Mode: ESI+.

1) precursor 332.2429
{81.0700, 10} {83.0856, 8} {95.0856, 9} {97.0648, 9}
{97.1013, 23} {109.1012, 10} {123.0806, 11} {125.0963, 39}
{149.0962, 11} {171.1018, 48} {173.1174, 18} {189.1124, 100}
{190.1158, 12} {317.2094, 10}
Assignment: Likely formula C17H30O5 ([M+NH4]+, ion C17H34NO5+). Confidence 0.92. It comes off at 4.6 min.
Annotated peaks: 189.1124 = C9H17O4+ | 173.1174 = C9H17O3+ | 171.1018 = C9H15O3+ | 149.0962 = C10H13O+ | 125.0963 = C8H13O+ | 123.0806 = C8H11O+ | 109.1012 = C8H13+ | 97.1013 = C7H13+ | 97.0648 = C6H9O+ | 95.0856 = C7H11+ | 83.0856 = C6H11+ | 81.0700 = C6H9+
Structure candidates for C17H30O5 [M+NH4]+, most likely first: 9-octanoyloxy-9-oxononanoic acid, CCCCCCCC(=O)OC(=O)CCCCCCCC(=O)O: 0.10 | none of these: 0.90

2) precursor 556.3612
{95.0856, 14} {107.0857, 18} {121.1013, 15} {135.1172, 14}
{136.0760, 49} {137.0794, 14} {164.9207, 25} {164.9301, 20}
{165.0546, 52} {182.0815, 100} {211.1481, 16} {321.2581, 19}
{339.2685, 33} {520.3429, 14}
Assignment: [M+H]+ of C33H49NO6. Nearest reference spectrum Tyr-DCA, CC(CCC(=O)NC(Cc1ccc(O)cc1)C(=O)O)C1CCC2C3CCC4CC(O)CCC4(C)C3CC(O)C12C; the fit is partial, so an isomer is as likely. Ambiguous: Tyr-CDCA (CC(CCC(=O)NC(Cc1ccc(O)cc1)C(=O)O)C1CCC2C3C(O)CC4CC(O)CCC4(C)C3CCC12C) fits too. It comes off at 4.6 min.
Annotated peaks: 520.3429 = C33H46NO4+ loss of 2 H2O | 339.2685 = C24H35O+ | 321.2581 = C24H33+ | 211.1481 = C16H19+ | 182.0815 = C9H12NO3+ | 165.0546 = C9H9O3+ | 136.0760 = C8H10NO+ | 135.1172 = C10H15+ | 121.1013 = C9H13+ | 107.0857 = C8H11+ | 95.0856 = C7H11+

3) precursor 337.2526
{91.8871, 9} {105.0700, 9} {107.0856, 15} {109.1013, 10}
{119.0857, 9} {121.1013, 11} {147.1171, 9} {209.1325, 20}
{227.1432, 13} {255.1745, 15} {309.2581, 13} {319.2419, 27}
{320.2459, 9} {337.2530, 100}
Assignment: Tentative composition C24H33O+. Confidence 0.85. It comes off at 4.7 min.
Annotated peaks: 337.2530 = C24H33O+ (precursor) | 319.2419 = C24H31+ loss of H2O | 309.2581 = C23H33+ loss of CO | 255.1745 = C18H23O+ loss of C6H10 | 227.1432 = C16H19O+ | 209.1325 = C16H17+ | 147.1171 = C11H15+ | 121.1013 = C9H13+ | 119.0857 = C9H11+ | 109.1013 = C8H13+ | 107.0856 = C8H11+ | 105.0700 = C8H9+

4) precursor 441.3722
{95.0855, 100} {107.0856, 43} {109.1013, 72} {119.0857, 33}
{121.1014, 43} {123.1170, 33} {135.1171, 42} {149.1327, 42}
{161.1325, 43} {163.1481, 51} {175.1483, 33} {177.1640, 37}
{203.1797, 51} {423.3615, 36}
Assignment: Composition C30H49O2+; not identified further. Confidence 1.00. It comes off at 6.0 min.
Annotated peaks: 423.3615 = C30H47O+ loss of H2O | 203.1797 = C15H23+ | 177.1640 = C13H21+ | 175.1483 = C13H19+ | 163.1481 = C12H19+ | 161.1325 = C12H17+ | 149.1327 = C11H17+ | 135.1171 = C10H15+ | 123.1170 = C9H15+ | 121.1014 = C9H13+ | 119.0857 = C9H11+ | 109.1013 = C8H13+ | 107.0856 = C8H11+ | 95.0855 = C7H11+

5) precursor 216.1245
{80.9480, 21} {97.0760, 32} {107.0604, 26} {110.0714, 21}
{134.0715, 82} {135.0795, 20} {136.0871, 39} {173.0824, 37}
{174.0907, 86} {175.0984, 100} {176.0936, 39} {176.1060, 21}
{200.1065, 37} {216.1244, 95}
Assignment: Composition C11H14N5+; not identified further. Confidence 0.95. It comes off at 7.8 min.
Annotated peaks: 216.1244 = C11H14N5+ (precursor) | 200.1065 = C11H12N4+• | 176.1060 = C9H12N4+• | 176.0936 = C8H10N5+ loss of C3H4 | 175.0984 = C9H11N4+ loss of C2H3N | 174.0907 = C9H10N4+• | 173.0824 = C9H9N4+ loss of C2H5N | 136.0871 = C7H10N3+ loss of C4H4N2 | 135.0795 = C7H9N3+• | 134.0715 = C7H8N3+ loss of C4H6N2 | 110.0714 = C5H8N3+ | 107.0604 = C6H7N2+ | 97.0760 = C5H9N2+

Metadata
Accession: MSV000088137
